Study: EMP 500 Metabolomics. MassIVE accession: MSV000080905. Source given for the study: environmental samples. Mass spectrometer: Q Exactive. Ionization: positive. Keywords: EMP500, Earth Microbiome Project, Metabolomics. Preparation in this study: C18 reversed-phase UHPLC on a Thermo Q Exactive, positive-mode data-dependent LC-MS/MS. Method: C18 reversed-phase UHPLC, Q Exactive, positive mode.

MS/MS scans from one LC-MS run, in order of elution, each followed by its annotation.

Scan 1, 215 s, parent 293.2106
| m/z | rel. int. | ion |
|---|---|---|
| 67.055 | 308 | C5H7+ |
| 71.086 | 779 | C5H11+ |
| 81.070 | 333 | C6H9+ |
| 91.054 | 228 | C7H7+ |
| 93.070 | 306 | C7H9+ |
| 95.049 | 567 | C6H7O+ |
| 95.086 | 328 | C7H11+ |
| 99.081 | 586 | C6H11O+ |
| 107.086 | 265 | C8H11+ |
| 119.086 | 257 | C9H11+ |
| 133.101 | 273 | C10H13+ |
| 149.096 | 294 | C10H13O+ |
| 151.112 | 999 | C10H15O+ |
| 159.117 | 271 | C12H15+ |
| 161.096 | 420 | C11H13O+ |
| 177.128 | 949 | C12H17O+ |
| 275.200 | 673 | C18H27O2+ loss of H2O |
| 293.210 | 961 | C18H29O3+ precursor |
Call: Composition C18H29O3+; not identified further. Confidence 1.00.

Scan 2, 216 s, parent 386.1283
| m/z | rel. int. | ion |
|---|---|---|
| 67.055 | 19 | C5H7+ |
| 81.070 | 54 | C6H9+ |
| 95.086 | 69 | C7H11+ |
| 106.065 | 48 | C7H8N+ |
| 107.086 | 42 | C8H11+ |
| 108.044 | 55 | C6H6NO+ |
| 109.101 | 25 | C8H13+ |
| 119.086 | 20 | C9H11+ |
| 156.011 | 100 | C6H6NO2S+ |
| 203.107 | 60 | C13H15O2+ |
| 215.092 | 19 |  |
| 229.109 | 463 | C12H13N4O+ |
| 230.116 | 234 | C12H14N4O+• |
| 231.124 | 265 | C12H15N4O+ |
| 293.071 | 45 | C12H13N4O3S+ loss of C6H7N |
| 311.081 | 22 |  |
| 320.151 | 44 | C18H18N5O+ loss of H2O2S |
| 386.129 | 999 | C18H20N5O3S+ precursor |
Call: Likely formula C18H19N5O3S ([M+H]+, ion C18H20N5O3S+). Likely class: Benzene and substituted derivatives. Confidence 0.95.
Chance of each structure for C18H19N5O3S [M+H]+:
- Nc1ccc(S(=O)(=O)Nc2nc3ccccc3nc2N2CCOCC2)cc1 0.11
- not listed 0.89

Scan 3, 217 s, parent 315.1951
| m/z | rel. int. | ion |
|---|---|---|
| 67.055 | 186 | C5H7+ |
| 81.070 | 393 | C6H9+ |
| 83.086 | 206 | C6H11+ |
| 93.070 | 229 | C7H9+ |
| 95.086 | 468 | C7H11+ |
| 107.086 | 246 | C8H11+ |
| 109.102 | 287 | C8H13+ |
| 121.101 | 314 | C9H13+ |
| 137.060 | 236 | C8H9O2+ |
| 147.081 | 235 | C10H11O+ |
| 227.143 | 212 | C16H19O+ loss of C4H8O2 |
| 249.149 | 208 | C15H21O3+ loss of C5H6 |
| 251.179 | 246 | C19H23+ loss of CH2O2 + H2O |
| 267.160 | 387 |  |
| 269.190 | 682 | C19H25O+ loss of CH2O2 |
| 279.231 | 212 |  |
| 297.184 | 310 | C20H25O2+ loss of H2O |
| 315.195 | 999 | C20H27O3+ precursor |
Call: Composition C20H27O3+; not identified further. Confidence 1.00.

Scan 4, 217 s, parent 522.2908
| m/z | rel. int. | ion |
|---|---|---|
| 69.034 | 999 | C4H5O+ |
| 83.049 | 318 | C5H7O+ |
| 87.044 | 172 | C4H7O2+ |
| 101.060 | 199 | C5H9O2+ |
| 115.075 | 129 | C6H11O2+ |
| 119.071 | 90 | C5H11O3+ |
| 155.070 | 376 | C8H11O3+ |
| 169.086 | 209 | C9H13O3+ |
| 173.081 | 100 | C8H13O4+ |
| 187.097 | 86 | C9H15O4+ |
| 205.107 | 72 | C9H17O5+ |
| 255.124 | 82 | C13H19O5+ |
| 259.117 | 56 | C12H19O6+ |
| 273.133 | 82 | C13H21O6+ |
| 305.160 | 89 | C14H25O7+ |
| 492.406 | 118 |  |
| 493.409 | 44 |  |
| 522.293 | 60 | C24H44NO11+ precursor |
Call: Likely formula C24H40O11 ([M+NH4]+, ion C24H44NO11+). Likely class: Carboxylic acids and derivatives. Confidence 0.94.

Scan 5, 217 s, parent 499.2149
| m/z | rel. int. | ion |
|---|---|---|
| 127.037 | 15 | C4H8NaO3+ |
| 195.063 | 93 | C8H12NaO4+ |
| 209.079 | 229 | C9H14NaO4+ |
| 213.073 | 138 | C8H14NaO5+ |
| 223.094 | 117 | C10H16NaO4+ |
| 227.089 | 58 | C9H16NaO5+ |
| 281.099 | 25 | C12H18NaO6+ |
| 295.115 | 234 | C13H20NaO6+ |
| 299.109 | 141 | C12H20NaO7+ |
| 309.130 | 295 | C14H22NaO6+ |
| 310.133 | 24 |  |
| 313.125 | 177 | C13H22NaO7+ |
| 323.146 | 28 | C15H24NaO6+ |
| 381.155 | 21 | C19H25O8+ |
| 395.168 | 212 |  |
| 396.168 | 15 |  |
| 399.162 | 82 | C17H28NaO9+ |
| 499.215 | 999 | C22H36NaO11+ precursor |
Call: Likely formula C22H36O11 ([M+Na]+, ion C22H36NaO11+). Confidence 0.99.

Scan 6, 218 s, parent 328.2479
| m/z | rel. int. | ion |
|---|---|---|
| 60.045 | 161 | C2H6NO+ |
| 69.070 | 161 | C5H9+ |
| 81.070 | 127 | C6H9+ |
| 93.070 | 112 | C7H9+ |
| 95.086 | 162 | C7H11+ |
| 107.086 | 130 | C8H11+ |
| 109.101 | 129 | C8H13+ |
| 114.128 | 999 | C7H16N+ |
| 121.101 | 245 | C9H13+ |
| 123.117 | 117 | C9H15+ |
| 135.117 | 186 | C10H15+ |
| 139.112 | 207 | C9H15O+ |
| 156.139 | 248 | C9H18NO+ |
| 205.195 | 261 | C15H25+ |
| 233.190 | 97 | C16H25O+ loss of C2H9NO3 |
| 251.200 | 100 | C16H27O2+ loss of C2H7NO2 |
| 268.227 | 182 | C16H30NO2+ loss of C2H4O2 |
| 328.248 | 676 | C18H34NO4+ precursor |
Call: Composition C18H34NO4+; not identified further. Confidence 0.98.

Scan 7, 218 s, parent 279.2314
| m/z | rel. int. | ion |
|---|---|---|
| 57.070 | 999 | C4H9+ |
| 67.055 | 634 | C5H7+ |
| 69.034 | 175 | C4H5O+ |
| 69.070 | 183 | C5H9+ |
| 81.070 | 757 | C6H9+ |
| 93.070 | 289 | C7H9+ |
| 95.086 | 719 | C7H11+ |
| 107.086 | 266 | C8H11+ |
| 109.101 | 540 | C8H13+ |
| 121.101 | 319 | C9H13+ |
| 123.117 | 213 | C9H15+ |
| 127.112 | 550 | C8H15O+ |
| 133.065 | 400 | C9H9O+ |
| 135.117 | 386 | C10H15+ |
| 149.023 | 191 |  |
| 261.090 | 251 |  |
| 261.222 | 199 | C18H29O+ loss of H2O |
| 279.232 | 492 | C18H31O2+ precursor |
Call: Composition C18H31O2+; not identified further. Likely class: Fatty Acyls. Confidence 1.00.

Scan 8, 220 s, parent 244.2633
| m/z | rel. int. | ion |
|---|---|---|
| 57.070 | 126 | C4H9+ |
| 62.060 | 242 | C2H8NO+ |
| 71.086 | 111 | C5H11+ |
| 81.070 | 18 | C6H9+ |
| 85.101 | 54 | C6H13+ |
| 91.054 | 10 |  |
| 93.070 | 10 |  |
| 102.091 | 33 | C5H12NO+ |
| 121.101 | 13 |  |
| 123.117 | 17 | C9H15+ |
| 147.116 | 15 |  |
| 148.121 | 10 |  |
| 153.932 | 10 |  |
| 154.030 | 9 |  |
| 166.130 | 11 |  |
| 227.085 | 87 |  |
| 228.076 | 31 |  |
| 244.263 | 999 | C15H34NO+ precursor |
Call: Likely formula C15H33NO ([M+H]+, ion C15H34NO+). Confidence 0.94.
Chance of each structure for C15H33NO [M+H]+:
- 2-(tridecan-2-ylamino)ethanol, CCCCCCCCCCCC(C)NCCO 0.15
- not listed 0.85

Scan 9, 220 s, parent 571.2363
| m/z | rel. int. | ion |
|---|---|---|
| 127.037 | 18 |  |
| 195.063 | 378 | C8H12NaO4+ |
| 196.066 | 19 |  |
| 209.079 | 296 | C9H14NaO4+ |
| 213.073 | 220 | C8H14NaO5+ |
| 281.099 | 383 | C12H18NaO6+ |
| 282.103 | 19 |  |
| 295.115 | 520 | C13H20NaO6+ |
| 296.118 | 39 |  |
| 299.110 | 310 | C12H20NaO7+ |
| 300.113 | 19 |  |
| 367.137 | 64 | C16H24NaO8+ |
| 381.152 | 356 | C17H26NaO8+ |
| 382.156 | 33 |  |
| 385.147 | 227 | C16H26NaO9+ |
| 467.189 | 186 |  |
| 471.184 | 72 |  |
| 571.236 | 999 | C25H40NaO13+ precursor |
Call: Likely formula C25H40O13 ([M+Na]+, ion C25H40NaO13+). Likely class: Carboxylic acids and derivatives. Confidence 0.99.
Chance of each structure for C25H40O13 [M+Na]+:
- COC(=O)CC(C)OC(=O)CC(C)OC(=O)CC(C)OC(=O)CC(C)OC(=O)CC(C)OC(=O)CC(C)O (in silico) 0.18
- CCC(O)C(=O)OC(CC)C(=O)OC(CC)C(=O)OC(CC)C(=O)OC(CC)C(=O)OC(CC)C(=O)OC 0.04
- not listed 0.78

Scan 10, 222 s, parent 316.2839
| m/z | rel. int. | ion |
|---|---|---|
| 56.050 | 402 |  |
| 67.055 | 461 | C5H7+ |
| 69.070 | 507 | C5H9+ |
| 81.070 | 891 | C6H9+ |
| 83.086 | 547 | C6H11+ |
| 93.070 | 306 | C7H9+ |
| 95.085 | 999 | C7H11+ |
| 97.101 | 327 | C7H13+ |
| 102.055 | 284 |  |
| 107.086 | 426 | C8H11+ |
| 109.101 | 660 | C8H13+ |
| 121.101 | 427 | C9H13+ |
| 123.117 | 450 | C9H15+ |
| 133.101 | 319 | C10H13+ |
| 147.116 | 313 | C11H15+ |
| 161.133 | 277 | C12H17+ |
| 279.231 | 728 |  |
| 280.235 | 279 |  |
Call: Composition C18H38NO3+; not identified further. Confidence 1.00.

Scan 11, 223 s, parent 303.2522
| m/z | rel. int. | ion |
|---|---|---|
| 55.055 | 345 | C4H7+ |
| 67.055 | 371 | C5H7+ |
| 69.070 | 807 | C5H9+ |
| 81.070 | 873 | C6H9+ |
| 83.086 | 742 | C6H11+ |
| 95.086 | 999 | C7H11+ |
| 97.101 | 808 | C7H13+ |
| 109.101 | 621 | C8H13+ |
| 111.117 | 379 | C8H15+ |
| 121.101 | 656 | C9H13+ |
| 123.117 | 311 | C9H15+ |
| 133.101 | 441 | C10H13+ |
| 135.117 | 632 | C10H15+ |
| 147.117 | 403 | C11H15+ |
| 161.133 | 348 | C12H17+ |
| 217.195 | 903 | C16H25+ loss of CH10O4 |
| 235.206 | 760 | C16H27O+ loss of CH8O3 |
| 253.215 | 288 |  |
Call: Level 3: related to the [M+H]+ ion of Nephrosteranic acid, CCCCCCCCCCCC1OC(=O)C(C)C1C(=O)O, with +H4 (+4.0313 Da). Ion C17H35O4+, neutral C17H34O4. The formula is firmer than the structure.

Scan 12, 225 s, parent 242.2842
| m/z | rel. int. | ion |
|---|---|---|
| 57.070 | 165 | C4H9+ |
| 67.055 | 10 |  |
| 71.086 | 210 | C5H11+ |
| 81.070 | 61 |  |
| 95.086 | 6 |  |
| 102.091 | 31 |  |
| 109.101 | 9 |  |
| 123.117 | 36 |  |
| 130.159 | 81 | C8H20N+ |
| 197.011 | 5 |  |
| 226.082 | 8 |  |
| 242.284 | 999 | C16H36N+ precursor |
Call: Composition C16H36N+; not identified further. Likely class: Organonitrogen compounds. Confidence 1.00.

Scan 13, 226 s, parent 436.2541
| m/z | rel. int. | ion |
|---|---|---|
| 55.055 | 123 | C4H7+ |
| 59.050 | 45 | C3H7O+ |
| 69.034 | 302 | C4H5O+ |
| 73.065 | 34 |  |
| 83.049 | 999 | C5H7O+ |
| 87.044 | 98 | C4H7O2+ |
| 97.065 | 26 |  |
| 101.060 | 540 | C5H9O2+ |
| 115.075 | 471 | C6H11O2+ |
| 119.070 | 59 | C5H11O3+ |
| 133.086 | 56 | C6H13O3+ |
| 169.086 | 134 | C9H13O3+ |
| 183.102 | 94 | C10H15O3+ |
| 187.097 | 76 | C9H15O4+ |
| 201.112 | 79 | C10H17O4+ |
| 215.128 | 61 | C11H19O4+ |
| 219.123 | 43 | C10H19O5+ |
| 233.138 | 36 |  |
Call: Likely formula C20H34O9 ([M+NH4]+, ion C20H38NO9+). Confidence 0.99.

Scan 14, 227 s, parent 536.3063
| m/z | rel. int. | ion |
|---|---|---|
| 69.034 | 949 | C4H5O+ |
| 83.049 | 999 | C5H7O+ |
| 87.044 | 194 | C4H7O2+ |
| 101.060 | 430 | C5H9O2+ |
| 107.085 | 54 | C8H11+ |
| 115.076 | 212 | C6H11O2+ |
| 119.071 | 68 | C5H11O3+ |
| 155.070 | 222 | C8H11O3+ |
| 169.086 | 454 | C9H13O3+ |
| 173.082 | 86 | C8H13O4+ |
| 183.102 | 70 | C10H15O3+ |
| 187.096 | 137 | C9H15O4+ |
| 201.113 | 114 | C10H17O4+ |
| 219.124 | 69 | C10H19O5+ |
| 273.135 | 84 | C13H21O6+ |
| 287.149 | 71 | C14H23O6+ |
| 305.160 | 63 | C14H25O7+ |
| 492.405 | 140 |  |
Call: Likely formula C25H42O11 ([M+NH4]+, ion C25H46NO11+). Likely class: Carboxylic acids and derivatives. Confidence 0.97.

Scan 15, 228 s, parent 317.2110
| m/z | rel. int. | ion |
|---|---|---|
| 71.086 | 69 | C5H11+ |
| 81.070 | 127 | C6H9+ |
| 83.049 | 225 | C5H7O+ |
| 93.070 | 80 | C7H9+ |
| 95.086 | 176 | C7H11+ |
| 107.085 | 98 | C8H11+ |
| 109.101 | 133 | C8H13+ |
| 119.085 | 117 | C9H11+ |
| 121.101 | 105 | C9H13+ |
| 133.102 | 109 | C10H13+ |
| 135.081 | 182 | C9H11O+ |
| 137.096 | 73 | C9H13O+ |
| 147.117 | 81 | C11H15+ |
| 149.096 | 104 | C10H13O+ |
| 253.195 | 111 | C19H25+ loss of CH2O2 + H2O |
| 271.205 | 244 | C19H27O+ loss of CH2O2 |
| 299.199 | 190 | C20H27O2+ loss of H2O |
| 317.211 | 999 | C20H29O3+ precursor |
Call: Composition C20H29O3+; not identified further. Confidence 0.99.

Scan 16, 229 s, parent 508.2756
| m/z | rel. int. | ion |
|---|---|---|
| 55.055 | 72 | C4H7+ |
| 59.050 | 53 | C3H7O+ |
| 69.034 | 999 | C4H5O+ |
| 83.049 | 882 | C5H7O+ |
| 87.044 | 178 | C4H7O2+ |
| 101.060 | 411 | C5H9O2+ |
| 115.076 | 108 | C6H11O2+ |
| 119.070 | 78 | C5H11O3+ |
| 155.070 | 163 | C8H11O3+ |
| 169.086 | 285 | C9H13O3+ |
| 173.081 | 51 | C8H13O4+ |
| 183.102 | 43 | C10H15O3+ |
| 187.097 | 103 | C9H15O4+ |
| 201.113 | 54 | C10H17O4+ |
| 205.108 | 41 | C9H17O5+ |
| 273.133 | 39 |  |
| 287.149 | 37 |  |
| 305.159 | 36 |  |
Call: Likely formula C23H38O11 ([M+NH4]+, ion C23H42NO11+). Likely class: Carboxylic acids and derivatives. Confidence 0.98.

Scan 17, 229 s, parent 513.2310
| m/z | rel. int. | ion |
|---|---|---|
| 57.070 | 25 | C4H9+ |
| 71.086 | 25 | C5H11+ |
| 195.063 | 57 | C8H12NaO4+ |
| 209.079 | 298 | C9H14NaO4+ |
| 213.074 | 80 | C8H14NaO5+ |
| 223.095 | 218 | C10H16NaO4+ |
| 227.089 | 182 | C9H16NaO5+ |
| 295.115 | 72 | C13H20NaO6+ |
| 299.110 | 59 | C12H20NaO7+ |
| 309.130 | 395 | C14H22NaO6+ |
| 310.135 | 23 |  |
| 313.125 | 235 | C13H22NaO7+ |
| 323.147 | 165 | C15H24NaO6+ |
| 327.141 | 141 | C14H24NaO7+ |
| 395.167 | 91 | C18H28NaO8+ |
| 409.183 | 154 | C19H30NaO8+ |
| 413.179 | 50 |  |
| 513.230 | 999 | C23H38NaO11+ precursor |
Call: Likely formula C23H38O11 ([M+Na]+, ion C23H38NaO11+). Confidence 0.93.

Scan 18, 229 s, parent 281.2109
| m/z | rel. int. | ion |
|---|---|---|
| 57.034 | 119 | C3H5O+ |
| 69.034 | 478 | C4H5O+ |
| 69.070 | 128 | C5H9+ |
| 81.070 | 132 | C6H9+ |
| 83.049 | 155 | C5H7O+ |
| 83.086 | 157 | C6H11+ |
| 85.029 | 129 | C4H5O2+ |
| 93.070 | 127 | C7H9+ |
| 95.086 | 208 | C7H11+ |
| 107.086 | 663 | C8H11+ |
| 109.101 | 130 | C8H13+ |
| 111.044 | 102 | C6H7O2+ |
| 119.086 | 167 | C9H11+ |
| 121.101 | 109 | C9H13+ |
| 135.081 | 999 | C9H11O+ |
| 137.096 | 243 | C9H13O+ |
| 249.185 | 178 | C16H25O2+ loss of CH4O |
| 281.211 | 212 | C17H29O3+ precursor |
Call: Tentative composition C17H29O3+. Confidence 0.74.
Chance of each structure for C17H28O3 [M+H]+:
- Dihydropanaxacol, CCCCCCCC(O)C(O)CC#CC#CC(O)CC 0.11
- not listed 0.89

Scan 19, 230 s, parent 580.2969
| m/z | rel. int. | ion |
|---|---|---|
| 59.050 | 31 |  |
| 69.034 | 999 | C4H5O+ |
| 83.049 | 231 | C5H7O+ |
| 87.044 | 122 | C4H7O2+ |
| 101.060 | 123 | C5H9O2+ |
| 119.070 | 41 | C5H11O3+ |
| 155.070 | 271 | C8H11O3+ |
| 169.086 | 105 | C9H13O3+ |
| 173.081 | 60 | C8H13O4+ |
| 187.097 | 39 |  |
| 205.107 | 27 |  |
| 259.118 | 31 |  |
| 273.133 | 32 |  |
Call: Likely formula C26H42O13 ([M+NH4]+, ion C26H46NO13+). Confidence 0.97.

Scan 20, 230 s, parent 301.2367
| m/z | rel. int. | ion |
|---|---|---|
| 67.055 | 323 | C5H7+ |
| 81.070 | 531 | C6H9+ |
| 83.086 | 135 | C6H11+ |
| 93.070 | 177 | C7H9+ |
| 95.086 | 629 | C7H11+ |
| 97.101 | 234 | C7H13+ |
| 107.086 | 232 | C8H11+ |
| 109.101 | 688 | C8H13+ |
| 121.101 | 207 | C9H13+ |
| 123.117 | 290 | C9H15+ |
| 125.096 | 160 | C8H13O+ |
| 133.102 | 174 | C10H13+ |
| 135.117 | 209 | C10H15+ |
| 159.117 | 137 | C12H15+ |
| 215.180 | 246 | C16H23+ loss of CH10O4 |
| 233.190 | 309 | C16H25O+ loss of CH8O3 |
| 251.201 | 999 | C16H27O2+ loss of CH6O2 |
| 269.211 | 203 | C16H29O3+ loss of CH4O |
Call: Likely formula C17H32O4 ([M+H]+, ion C17H33O4+). Likely class: Fatty Acyls. Confidence 0.99.
Chance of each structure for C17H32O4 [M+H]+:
- methyl 16-hydroxy-9-oxohexadecanoate, COC(=O)CCCCCCCC(=O)CCCCCCCO 0.49
- methyl 16-hydroxy-8-oxohexadecanoate, COC(=O)CCCCCCC(=O)CCCCCCCCO 0.05
- not listed 0.46
